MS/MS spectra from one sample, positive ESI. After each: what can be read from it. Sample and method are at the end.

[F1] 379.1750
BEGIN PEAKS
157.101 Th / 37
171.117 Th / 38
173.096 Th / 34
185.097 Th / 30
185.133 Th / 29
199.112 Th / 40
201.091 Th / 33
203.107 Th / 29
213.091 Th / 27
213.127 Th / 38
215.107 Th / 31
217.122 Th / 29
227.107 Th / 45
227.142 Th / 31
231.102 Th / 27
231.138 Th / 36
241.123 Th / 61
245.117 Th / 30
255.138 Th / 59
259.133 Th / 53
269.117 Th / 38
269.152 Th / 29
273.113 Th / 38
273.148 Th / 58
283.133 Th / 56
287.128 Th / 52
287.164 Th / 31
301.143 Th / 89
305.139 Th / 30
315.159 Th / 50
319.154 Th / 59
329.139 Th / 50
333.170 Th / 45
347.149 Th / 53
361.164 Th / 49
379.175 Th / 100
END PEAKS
Composition C20H27O7+; not identified further. Confidence 1.00. Eluted at 448 s.

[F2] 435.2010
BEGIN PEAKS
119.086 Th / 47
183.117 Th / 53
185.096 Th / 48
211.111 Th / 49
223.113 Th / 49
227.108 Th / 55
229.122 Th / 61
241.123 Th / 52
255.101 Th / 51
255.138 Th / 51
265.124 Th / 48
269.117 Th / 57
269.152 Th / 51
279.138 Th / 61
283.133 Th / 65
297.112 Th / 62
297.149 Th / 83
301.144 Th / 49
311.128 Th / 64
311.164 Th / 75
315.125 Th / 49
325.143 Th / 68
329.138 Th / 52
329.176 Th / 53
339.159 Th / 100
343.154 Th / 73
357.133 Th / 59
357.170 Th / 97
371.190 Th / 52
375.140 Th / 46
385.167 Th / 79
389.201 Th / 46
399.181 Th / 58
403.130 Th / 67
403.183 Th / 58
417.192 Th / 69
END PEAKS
Composition C23H31O8+; not identified further. Confidence 0.99. Eluted at 449 s.

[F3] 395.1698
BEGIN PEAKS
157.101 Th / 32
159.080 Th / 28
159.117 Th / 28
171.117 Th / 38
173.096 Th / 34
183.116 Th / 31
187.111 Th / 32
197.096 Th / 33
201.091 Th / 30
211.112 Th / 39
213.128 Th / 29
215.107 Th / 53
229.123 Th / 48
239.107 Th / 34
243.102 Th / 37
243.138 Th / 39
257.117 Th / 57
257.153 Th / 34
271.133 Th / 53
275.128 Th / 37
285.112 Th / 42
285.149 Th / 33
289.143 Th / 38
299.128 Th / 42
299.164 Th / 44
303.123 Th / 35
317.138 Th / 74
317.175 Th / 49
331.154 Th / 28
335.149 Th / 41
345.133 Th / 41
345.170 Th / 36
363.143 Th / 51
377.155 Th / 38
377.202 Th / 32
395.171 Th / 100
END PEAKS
Main product ions: 363.143 C19H23O7+, 317.175 C19H25O4+, 317.138 C18H21O5+, 271.133 C17H19O3+, 257.117 C16H17O3+, 215.107 C14H15O2+. Composition C20H27O8+; not identified further. Confidence 1.00. Eluted at 453 s.

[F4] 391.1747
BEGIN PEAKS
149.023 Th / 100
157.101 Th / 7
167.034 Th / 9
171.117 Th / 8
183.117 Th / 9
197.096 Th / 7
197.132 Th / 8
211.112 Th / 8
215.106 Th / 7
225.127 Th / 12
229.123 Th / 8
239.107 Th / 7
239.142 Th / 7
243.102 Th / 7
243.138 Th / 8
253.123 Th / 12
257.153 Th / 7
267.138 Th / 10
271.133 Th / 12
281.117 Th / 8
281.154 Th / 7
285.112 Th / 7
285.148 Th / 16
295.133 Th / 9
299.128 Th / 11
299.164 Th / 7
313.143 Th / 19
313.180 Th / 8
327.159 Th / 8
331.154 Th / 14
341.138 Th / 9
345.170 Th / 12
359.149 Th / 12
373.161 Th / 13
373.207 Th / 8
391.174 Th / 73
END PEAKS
Assigned ions: 331.154 C19H23O5+, 313.143 C19H21O4+, 285.148 C18H21O3+, 149.023 C8H5O3+. Composition C21H27O7+; not identified further. Confidence 1.00. Eluted at 453 s.

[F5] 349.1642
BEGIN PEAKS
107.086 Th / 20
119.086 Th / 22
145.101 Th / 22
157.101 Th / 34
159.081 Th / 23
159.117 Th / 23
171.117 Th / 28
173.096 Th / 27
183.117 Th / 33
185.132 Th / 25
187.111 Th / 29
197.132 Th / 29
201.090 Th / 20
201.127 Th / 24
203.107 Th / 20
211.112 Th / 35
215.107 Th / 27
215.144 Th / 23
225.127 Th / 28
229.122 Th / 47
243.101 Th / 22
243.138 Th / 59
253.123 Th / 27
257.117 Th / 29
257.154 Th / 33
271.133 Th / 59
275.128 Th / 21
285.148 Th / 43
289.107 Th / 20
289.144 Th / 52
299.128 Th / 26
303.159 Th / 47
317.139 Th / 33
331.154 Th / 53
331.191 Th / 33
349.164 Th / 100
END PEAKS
Composition C19H25O6+; not identified further. Confidence 1.00. Eluted at 454 s.

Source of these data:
Source given for the study: environmental samples
Instrument: Q Exactive
Extract: solid phase extraction (PPL), methanol
Method: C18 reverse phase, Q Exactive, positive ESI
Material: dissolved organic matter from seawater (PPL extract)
Data set: Lab ETNP 2017 and 2018
Keywords: DOM, marine metabolomes
